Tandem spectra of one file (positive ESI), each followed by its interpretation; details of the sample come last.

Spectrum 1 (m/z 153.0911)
  95.0491		100 "C6H7O+ loss of C3H6O"
  107.0854		12 "C8H11+ loss of CH2O2"
  153.0909		12 "precursor"
  79.0543		9 "C6H7+ loss of C3H6O2"
  89.0019		8
  81.0701		8 "C6H9+ loss of C3H4O2"
  93.0698		7 "C7H9+ loss of C2H4O2"
  111.0803		6 "C7H11O+ loss of C2H2O"
  135.0803		6 "C9H11O+ loss of H2O"
  119.0359		6
-> Composition C9H13O2+; not identified further. RT 6.7 min.

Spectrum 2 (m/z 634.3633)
  159.0653		100 "C7H11O4+"
  89.0598		91 "C4H9O2+"
  133.0858		58 "C6H13O3+"
  99.0441		47 "C5H7O2+"
  247.1175		26 "C11H19O6+"
  203.0913		25 "C9H15O5+"
  86.0965		22
  87.0442		19 "C4H7O2+"
  291.1423		17 "C13H23O7+"
  115.0391		15 "C5H7O3+"
-> Composition C27H56NO15+; not identified further. RT 7.4 min.

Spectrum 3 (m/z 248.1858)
  167.1067		100 "C10H15O2+ loss of C2H11NO2"
  85.0650		54 "C5H9O+"
  185.1170		30 "C10H17O3+ loss of C2H9NO"
  81.0336		18 "C5H5O+"
  230.1540		16
  149.0958		15 "C10H13O+ loss of C2H13NO3"
  86.0966		12
  107.0855		12 "C8H11+"
  121.1008		10 "C9H13+"
  109.0645		10 "C7H9O+"
-> Composition C12H26NO4+; not identified further. RT 6.1 min.

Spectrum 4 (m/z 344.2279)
  89.0597		100 "C4H9O2+ (*CCOCCO)"
  133.0859		74 "C6H13O3+ (*CCOCCOCCO)"
  327.2010		39 "C14H31O8+ loss of NH3"
  316.1077		34
  177.1121		18 "C8H17O4+ (*CCOCCOCCOCCO)"
  86.0965		5
  231.0187		5
  239.1489		4 "C10H23O6+ (*OCCOCCOCCOCCOCCO)"
  283.1745		3
  87.0442		3
-> heptaethylene glycol, OCCOCCOCCOCCOCCOCCOCCO; C14H30O8, [M+NH4]+. No standard was run. Class: Organooxygen compounds. RT 6.3 min.
Chance of each structure for C14H30O8 [M+NH4]+: 94% heptaethylene glycol, OCCOCCOCCOCCOCCOCCOCCO; 6% something else

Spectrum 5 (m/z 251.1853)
  117.0910		100 "C6H13O2+"
  210.1101		18
  251.1857		17 "precursor"
  175.1330		13 "C9H19O3+ loss of C3H8O2"
  99.0806		5 "C6H11O+"
  135.1017		4 "C6H15O3+"
  193.1432		3
  115.0754		3
  201.0435		2
  147.1170		2
-> Likely formula C12H26O5 ([M+H]+, ion C12H27O5+). Class: Organooxygen compounds. RT 7.2 min.
Chance of each structure for C12H26O5 [M+H]+: 29% CC(O)COCC(C)OC(C)COCC(C)O; 18% Tetrapropylene glycol, CC(O)COC(C)COC(C)COC(C)CO; 17% CC(O)COC(C)COCC(C)OCC(C)O; 9% 1-[2-[2-(2-hydroxypropoxy)propoxy]propoxy]propan-2-ol, CC(O)COCC(C)OCC(C)OCC(C)O; 9% 3-[3-[3-(3-hydroxypropoxy)propoxy]propoxy]propan-1-ol, OCCCOCCCOCCCOCCCO; 18% something else

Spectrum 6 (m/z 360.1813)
  163.0755		100 "C10H11O2+"
  105.0336		40 "C7H5O+"
  86.0966		34
  120.0806		11
  87.0997		8
  129.1024		3
  84.0807		3
  114.0911		3
  116.0699		3
  154.0857		2
-> Composition C20H26NO5+; not identified further. RT 6.9 min.

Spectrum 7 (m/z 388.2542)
  89.0597		100 "C4H9O2+ (*CCOCCO)"
  133.0858		68 "C6H13O3+ (*CCOCCOCCO)"
  371.2276		26 "C16H35O9+ loss of NH3"
  177.1121		22 "C8H17O4+ (*CCOCCOCCOCCO)"
  87.0441		4
  283.1744		4
  221.1384		3
  327.2011		3
-> Octaethylene glycol, OCCOCCOCCOCCOCCOCCOCCOCCO; C16H34O9, [M+NH4]+. No standard was run. Class: Organooxygen compounds. RT 6.5 min.
Chance of each structure for C16H34O9 [M+NH4]+: 91% Octaethylene glycol, OCCOCCOCCOCCOCCOCCOCCOCCO; 9% something else

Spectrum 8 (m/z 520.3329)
  89.0597		100 "C4H9O2+ (*CCOCCO)"
  133.0858		70 "C6H13O3+ (*CCOCCOCCO)"
  177.1120		20 "C8H17O4+ (*CCOCCOCCOCCO)"
  503.3058		11 "C22H47O12+ loss of NH3"
  87.0441		9 "C4H7O2+"
  131.0702		4 "C6H11O3+"
  221.1383		3 "C10H21O5+ (*CCOCCOCCOCCOCCO)"
  447.3468		2
  283.1745		2
-> undecaethylene glycol, C22H46O12, [M+NH4]+, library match (level 2). SMILES OCCOCCOCCOCCOCCOCCOCCOCCOCCOCCOCCO. RT 6.7 min.

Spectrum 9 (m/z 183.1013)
  99.0440		100 "C5H7O2+ loss of C5H8O"
  183.1019		46 "precursor"
  125.0597		45 "C7H9O2+ loss of C3H6O"
  165.0909		43 "C10H13O2+ loss of H2O"
  123.0804		37 "C8H11O+ loss of C2H4O2"
  137.0960		36 "C9H13O+ loss of CH2O2"
  113.9637		27
  155.1066		26 "C9H15O2+ loss of CO"
  95.0855		23 "C7H11+ loss of C3H4O3"
  97.0648		22 "C6H9O+ loss of C4H6O2"
-> Composition C10H15O3+; not identified further. RT 6.1 min.

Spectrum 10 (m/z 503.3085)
  89.0597		100 "C4H9O2+ (*CCOCCO)"
  133.0858		61 "C6H13O3+ (*CCOCCOCCO)"
  86.0964		16
  177.1122		13 "C8H17O4+ (*CCOCCOCCOCCO)"
  87.0441		9 "C4H7O2+"
  120.0808		9
  84.0809		7
  129.1022		5
  136.0754		3
  131.0701		3 "C6H11O3+"
-> undecaethylene glycol, C22H46O12, [M+H]+, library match (level 2). SMILES OCCOCCOCCOCCOCCOCCOCCOCCOCCOCCOCCO. Compound class: Organooxygen compounds. RT 6.8 min.

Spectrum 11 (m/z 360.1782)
  163.0755		100 "C10H11O2+"
  105.0335		46 "C7H5O+"
  86.0965		42
  201.1232		22
  360.1784		4 "precursor"
  89.0599		3
  120.0806		3
  343.0574		3
  129.1019		3
  116.0705		3
-> Composition C20H26NO5+; not identified further. Class: Benzene and substituted derivatives. RT 7.1 min.

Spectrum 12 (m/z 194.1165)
  194.1171		100 "precursor"
  135.0440		45 "C8H7O2+ loss of C3H9N"
  166.1225		4 "C10H16NO+ loss of CO"
  176.1065		4 "C11H14NO+ loss of H2O"
  176.0697		3
  107.0493		3 "C7H7O+ loss of C4H9NO"
  148.0754		3 "C9H10NO+ loss of C2H6O"
  152.0710		3 "C8H10NO2+ loss of C3H6"
  110.0602		3 "C6H8NO+ loss of C5H8O"
  149.0598		1
-> Composition C11H16NO2+; not identified further. RT 7.1 min.

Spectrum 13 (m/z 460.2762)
  89.0598		100 "C4H9O2+"
  133.0860		72 "C6H13O3+"
  177.1122		24 "C8H17O4+"
  86.0966		17
  415.2540		17 "C18H39O10+ loss of CH3NO"
  205.1073		10 "C9H17O5+"
  143.0703		9 "C7H11O3+"
  120.0809		9
  443.2454		6
  87.0441		6 "C4H7O2+"
-> Likely formula C19H38O11 ([M+NH4]+, ion C19H42NO11+). Class: Carboxylic acids and derivatives. RT 7.0 min.
Chance of each structure for C19H38O11 [M+NH4]+: 18% O=COCCOCCOCCOCCOCCOCCOCCOCCOCCO (in silico); 12% O=C(O)CCOCCOCCOCCOCCOCCOCCOCCOCCO; 70% something else

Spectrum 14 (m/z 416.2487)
  89.0598		100 "C4H9O2+"
  133.0859		73 "C6H13O3+"
  371.2278		27 "C16H35O9+ loss of CH3NO"
  177.1123		22 "C8H17O4+"
  86.0965		15
  399.2213		8 "C17H35O10+ loss of NH3"
  205.1075		7 "C9H17O5+"
  87.0442		5 "C4H7O2+"
  143.0701		4 "C7H11O3+"
  120.0809		4
-> Likely formula C17H34O10 ([M+NH4]+, ion C17H38NO10+). RT 6.9 min.
Chance of each structure for C17H34O10 [M+NH4]+: 20% O=COCCOCCOCCOCCOCCOCCOCCOCCO (in silico); 80% something else

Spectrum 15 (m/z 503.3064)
  89.0598		100 "C4H9O2+ (*CCOCCO)"
  133.0859		59 "C6H13O3+ (*CCOCCOCCO)"
  177.1121		12 "C8H17O4+ (*CCOCCOCCOCCO)"
  87.0441		11 "C4H7O2+"
  86.0965		10
  120.0807		4
  131.0705		3 "C6H11O3+"
  107.0703		2 "C4H11O3+ (*OCCOCCO)"
  129.1024		2
-> C22H46O12, seen as [M+H]+. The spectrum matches undecaethylene glycol, OCCOCCOCCOCCOCCOCCOCCOCCOCCOCCOCCO (MSI level 2). RT 6.8 min.

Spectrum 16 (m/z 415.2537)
  89.0597		100 "C4H9O2+"
  133.0859		58 "C6H13O3+"
  177.1122		12 "C8H17O4+"
  86.0965		7
  87.0441		5 "C4H7O2+"
  107.0703		2 "C4H11O3+"
-> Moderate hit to Nonaethylene glycol, OCCOCCOCCOCCOCCOCCOCCOCCOCCO; C18H38O10 as [M+H]+. The formula is firmer than the structure. (Organic oxygen compounds / Organooxygen compounds). RT 6.5 min.

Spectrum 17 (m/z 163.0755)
  105.0335		100 "C7H5O+ loss of C3H6O"
  163.0751		33 "precursor"
  139.9821		32
  116.9661		17
  80.9452		5
  117.0546		5
  107.0855		5 "C8H11+ loss of C2O2"
  140.0294		5
  99.0439		4 "C5H7O2+ loss of C5H4"
  95.0490		4 "C6H7O+ loss of C4H4O"
-> Composition C10H11O2+; not identified further. RT 7.2 min.
Chance of each structure for C10H10O2 [M+H]+: 29% Allyl benzoate, C=CCOC(=O)c1ccccc1; 17% Benzoylacetone, CC(=O)CC(=O)c1ccccc1; 54% something else

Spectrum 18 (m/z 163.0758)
  105.0336		100 "C7H5O+ loss of C3H6O"
  139.9822		44
  163.0752		30 "precursor"
  116.9663		20
  117.0549		7
  80.9452		7
  107.0855		7 "C8H11+ loss of C2O2"
  99.0443		6 "C5H7O2+ loss of C5H4"
  135.0805		5 "C9H11O+ loss of CO"
  140.0300		5
-> Composition C10H11O2+; not identified further. RT 6.9 min.
Chance of each structure: 30% Benzoylacetone, CC(=O)CC(=O)c1ccccc1 as [M+H]+; 4% 2-hydroxypropyl benzoate, CC(O)COC(=O)c1ccccc1 as [M+H-H2O]+; 66% something else

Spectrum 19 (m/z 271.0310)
  156.0114		100 "C6H6NO2S+ (*S(=O)(=O)c1ccc(N)cc1)"
  108.0443		32 "C6H6NO+"
  92.0494		15 "C6H6N+ (*c1ccc(N)cc1)"
  271.0316		12 "precursor"
  116.0275		4 "C3H6N3S+"
  110.0601		4 "C6H8NO+"
-> Neutral formula C9H10N4O2S2 ([M+H]+); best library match sulfamethizole, SMILES Cc1nnc(NS(=O)(=O)c2ccc(N)cc2)s1. Belongs to Benzenoids > Benzene and substituted derivatives. RT 7.4 min.

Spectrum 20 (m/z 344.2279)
  89.0597		100 "C4H9O2+ (*CCOCCO)"
  133.0858		72 "C6H13O3+ (*CCOCCOCCO)"
  327.2009		35 "C14H31O8+ loss of NH3"
  177.1120		18 "C8H17O4+ (*CCOCCOCCOCCO)"
  283.1744		4
  239.1487		3
  87.0441		3
  221.1383		3
-> heptaethylene glycol, OCCOCCOCCOCCOCCOCCOCCO; C14H30O8, [M+NH4]+. No standard was run. Class: Organooxygen compounds. RT 6.2 min.
Chance of each structure for C14H30O8 [M+NH4]+: 96% heptaethylene glycol, OCCOCCOCCOCCOCCOCCOCCO; 4% something else

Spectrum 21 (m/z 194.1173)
  194.1174		100 "precursor"
  135.0440		47 "C8H7O2+ loss of C3H9N"
  115.0753		12 "C6H11O2+ loss of C5H5N"
  107.0493		4 "C7H7O+ loss of C4H9NO"
  176.0697		3
  150.1277		2 "C10H16N+ loss of CO2"
  166.0863		2
  176.1425		2
  141.0439		2
  148.0757		2
-> Composition C11H16NO2+; not identified further. RT 6.1 min.

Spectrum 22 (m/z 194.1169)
  194.1173		100 "precursor"
  135.0441		44 "C8H7O2+ loss of C3H9N"
  152.0706		8 "C8H10NO2+ loss of C3H6"
  177.0544		6
  176.0704		5
  107.0492		4 "C7H7O+ loss of C4H9NO"
  124.0759		3 "C7H10NO+ loss of C4H6O"
  145.0284		3
  166.1222		3 "C10H16NO+ loss of CO"
  148.0757		2 "C9H10NO+ loss of C2H6O"
-> Composition C11H16NO2+; not identified further. RT 7.0 min.
Chance of each structure: 14% isoproterenol, CC(C)NCC(O)c1ccc(O)c(O)c1 as [M+H-H2O]+; 6% 2-phenyl-2-(propan-2-ylamino)acetic acid, CC(C)NC(C(=O)O)c1ccccc1 as [M+H]+; 5% (4-carboxyphenyl)methyl-trimethylazanium, C[N+](C)(C)Cc1ccc(C(=O)O)cc1 as [M]+; 4% 2-phenyl-2-(propylamino)acetic acid, CCCNC(C(=O)O)c1ccccc1 as [M+H]+; 71% something else

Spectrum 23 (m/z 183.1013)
  99.0440		100 "C5H7O2+ loss of C5H8O"
  165.0910		68 "C10H13O2+ loss of H2O"
  123.0804		55 "C8H11O+ loss of C2H4O2"
  183.1015		48 "precursor"
  113.9637		43
  119.0855		36 "C9H11+ loss of CH2O2 + H2O"
  95.0855		27 "C7H11+ loss of C3H4O3"
  137.0961		23 "C9H13O+ loss of CH2O2"
  147.0805		23 "C10H11O+ loss of 2 H2O"
  131.9741		19
-> Likely formula C10H14O3 ([M+H]+, ion C10H15O3+). RT 7.4 min.

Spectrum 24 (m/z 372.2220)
  89.0598		100 "C4H9O2+"
  133.0859		73 "C6H13O3+"
  327.2011		40 "C14H31O8+ loss of CH3NO"
  177.1123		18 "C8H17O4+"
  355.1963		9 "C15H31O9+ loss of NH3"
  86.0965		9
  205.1072		5
  283.1750		4 "C12H27O7+ loss of C3H7NO2"
  87.0442		4
  239.1502		3
-> Likely formula C15H30O9 ([M+NH4]+, ion C15H34NO9+). Class: Carboxylic acids and derivatives. RT 6.8 min.
Chance of each structure for C15H30O9 [M+NH4]+: 43% O=C(O)CCOCCOCCOCCOCCOCCOCCO; 9% COC(=O)COCCOCCOCCOCCOCCOCCO; 48% something else

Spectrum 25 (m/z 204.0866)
  158.0812		100 "C7H12NO3+ loss of CH2O2"
  140.0705		76 "C7H10NO2+ loss of CH2O2 + H2O"
  186.0763		57 "C8H12NO4+ loss of H2O"
  168.0656		52 "C8H10NO3+ loss of 2 H2O"
  138.0549		46 "C7H8NO2+ loss of CH6O3"
  101.0597		35 "C5H9O2+"
  111.0440		34 "C6H7O2+ loss of C2H7NO3"
  112.0756		34 "C6H10NO+ loss of C2H4O4"
  126.0548		33 "C6H8NO2+ loss of C2H6O3"
  141.0910		27
-> Composition C8H14NO5+; not identified further. RT 6.1 min.

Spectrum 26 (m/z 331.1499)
  181.0494		100 "C9H9O4+"
  135.0439		52 "C8H7O2+"
  196.0967		42 "C10H14NO3+"
  240.0864		23 "C11H14NO5+ loss of C3H9NO2"
  180.0654		18 "C9H10NO3+"
  295.1280		16 "C14H19N2O5+ loss of 2 H2O"
  313.1385		16 "C14H21N2O6+ loss of H2O"
  134.0599		16 "C8H8NO+"
  136.0756		14 "C8H10NO+"
  154.0861		13 "C8H12NO2+"
-> Likely formula C14H22N2O7 ([M+H]+, ion C14H23N2O7+). RT 6.1 min.

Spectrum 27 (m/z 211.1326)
  99.0440		100 "C5H7O2+"
  95.0491		86 "C6H7O+"
  153.0910		37 "C9H13O2+ loss of C3H6O"
  169.1221		28 "C10H17O2+ loss of C2H2O"
  125.0709		25
  109.0648		23 "C7H9O+"
  151.0866		18
  149.0598		18 "C9H9O2+ loss of C3H10O"
  135.0804		18 "C9H11O+ loss of C3H8O2"
  169.0975		17
-> Composition C12H19O3+; not identified further. RT 6.8 min.

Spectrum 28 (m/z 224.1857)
  131.1067		100 "C7H15O2+ loss of C3H11NO2"
  207.1591		42 "C10H23O4+ loss of NH3"
  117.0910		34 "C6H13O2+"
  155.9748		6
  189.1483		6 "C10H21O3+ loss of H2O + NH3"
  99.0805		5 "C6H11O+"
  200.9722		5
  175.1328		4 "C9H19O3+ loss of CH7NO"
  177.9563		3
-> Likely formula C10H22O4 ([M+NH4]+, ion C10H26NO4+). Class: Organooxygen compounds. RT 7.4 min.
Chance of each structure for C10H22O4 [M+NH4]+: 8% COCC(C)OCC(C)OCC(C)O; 7% 3-[3-(3-methoxypropoxy)propoxy]propan-1-ol, COCCCOCCCOCCCO; 7% 1-[1-(2-methoxypropoxy)propan-2-yloxy]propan-2-ol, COC(C)COCC(C)OCC(C)O; 3% 1-[2-(2-methoxypropoxy)propoxy]propan-2-ol, COC(C)COC(C)COCC(C)O; 75% something else

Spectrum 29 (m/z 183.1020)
  125.0597		100 "C7H9O2+ loss of C3H6O"
  165.0910		93 "C10H13O2+ loss of H2O"
  99.0440		89 "C5H7O2+ loss of C5H8O"
  137.0960		71 "C9H13O+ loss of CH2O2"
  123.0804		70 "C8H11O+ loss of C2H4O2"
  95.0855		44 "C7H11+ loss of C3H4O3"
  113.9636		42
  155.1066		38 "C9H15O2+ loss of CO"
  97.0647		38 "C6H9O+ loss of C4H6O2"
  93.0699		36 "C7H9+ loss of C3H6O3"
-> Composition C10H15O3+; not identified further. RT 6.5 min.

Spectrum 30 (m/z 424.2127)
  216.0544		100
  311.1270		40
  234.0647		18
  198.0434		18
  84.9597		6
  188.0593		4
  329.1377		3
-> Unassigned. RT 6.3 min.

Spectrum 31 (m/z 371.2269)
  89.0597		100 "C4H9O2+ (*CCOCCO)"
  133.0859		58 "C6H13O3+ (*CCOCCOCCO)"
  177.1122		12 "C8H17O4+ (*CCOCCOCCOCCO)"
  87.0441		4 "C4H7O2+"
  371.2306		4 "precursor"
  107.0703		2
  86.0966		2
-> Octaethylene glycol, OCCOCCOCCOCCOCCOCCOCCOCCO; C16H34O9, [M+H]+. No standard was run. Class: Organooxygen compounds. RT 6.4 min.
Chance of each structure for C16H34O9 [M+H]+: 92% Octaethylene glycol, OCCOCCOCCOCCOCCOCCOCCOCCO; 8% something else

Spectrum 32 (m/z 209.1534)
  99.0804		100 "C6H11O+"
  99.0441		80 "C5H7O2+"
  109.1012		68 "C8H13+"
  153.0910		62 "C9H13O2+ loss of C4H8"
  133.1012		52 "C10H13+ loss of C3H8O2"
  93.0699		44 "C7H9+"
  127.0753		38 "C7H11O2+ loss of C6H10"
  173.1326		29 "C13H17+ loss of 2 H2O"
  151.1119		26 "C10H15O+ loss of C3H6O"
  111.0805		21 "C7H11O+ loss of C6H10O"
-> Composition C13H21O2+; not identified further. RT 6.9 min.

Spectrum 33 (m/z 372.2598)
  89.0597		100 "C4H9O2+"
  133.0859		94 "C6H13O3+"
  327.2011		89 "C14H31O8+ loss of C2H7N"
  177.1121		28 "C8H17O4+"
  372.2592		11 "precursor"
  86.0965		7
  239.1489		5 "C10H23O6+"
  221.1386		5
  283.1740		5 "C12H27O7+ loss of C4H11NO"
  87.0442		3
-> Likely formula C16H34O8 ([M+NH4]+, ion C16H38NO8+). Class: Organooxygen compounds. RT 6.2 min.
Chance of each structure for C16H34O8 [M+NH4]+: 20% CCOCCOCCOCCOCCOCCOCCOCCO; 80% something else

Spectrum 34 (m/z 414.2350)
  159.0653		100 "C7H11O4+"
  99.0441		40 "C5H7O2+"
  89.0598		39 "C4H9O2+"
  379.1965		30 "C17H31O9+ loss of H2O + NH3"
  133.0859		21 "C6H13O3+"
  247.1175		21
  203.0915		20 "C9H15O5+"
  283.1748		16 "C12H27O7+"
  291.1433		13
  87.0442		11 "C4H7O2+"
-> Likely formula C17H32O10 ([M+NH4]+, ion C17H36NO10+). RT 7.0 min.
Chance of each structure for C17H32O10 [M+NH4]+: 16% O=C(O)CCCC(=O)OCCOCCOCCOCCOCCOCCO (in silico); 84% something else

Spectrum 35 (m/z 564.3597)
  89.0598		100 "C4H9O2+"
  133.0859		64 "C6H13O3+"
  86.0965		38
  177.1124		19 "C8H17O4+"
  120.0807		18
  84.0809		13
  136.0762		11
  129.1020		11
  87.0441		11 "C4H7O2+"
  547.3317		8 "C24H51O13+ loss of NH3"
-> Composition C24H54NO13+; not identified further. Class: Organooxygen compounds. RT 6.9 min.

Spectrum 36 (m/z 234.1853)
  216.1748		100 "C15H22N+ loss of H2O"
  234.1852		44 "precursor"
  160.1121		18 "C11H14N+ loss of C4H10O"
  161.1198		2
  174.1276		2
-> Likely formula C15H23NO ([M+H]+, ion C15H24NO+). RT 6.5 min.
Chance of each structure for C15H23NO [M+H]+: 10% Cananodine, Cc1ccc2c(n1)CC(C(C)(C)O)CCC2C; 90% something else

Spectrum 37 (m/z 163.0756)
  105.0335		100 "C7H5O+ loss of C3H6O"
  163.0756		45 "precursor"
  139.9821		33
  116.9662		16
  99.0438		6 "C5H7O2+ loss of C5H4"
  117.0549		5
  95.0492		5 "C6H7O+ loss of C4H4O"
  145.1012		5
  140.0302		4
  135.0804		4 "C9H11O+ loss of CO"
-> Composition C10H11O2+; not identified further. RT 7.3 min.
Chance of each structure for C10H10O2 [M+H]+: 29% Allyl benzoate, C=CCOC(=O)c1ccccc1; 17% Benzoylacetone, CC(=O)CC(=O)c1ccccc1; 54% something else

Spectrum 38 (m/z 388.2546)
  89.0597		100 "C4H9O2+ (*CCOCCO)"
  133.0859		67 "C6H13O3+ (*CCOCCOCCO)"
  371.2277		21 "C16H35O9+ loss of NH3"
  177.1121		20 "C8H17O4+ (*CCOCCOCCOCCO)"
  87.0441		4
  283.1745		3
  221.1384		3
  327.2012		3
-> Octaethylene glycol, OCCOCCOCCOCCOCCOCCOCCOCCO; C16H34O9, [M+NH4]+. No standard was run. RT 6.4 min.
Chance of each structure for C16H34O9 [M+NH4]+: 91% Octaethylene glycol, OCCOCCOCCOCCOCCOCCOCCOCCO; 9% something else
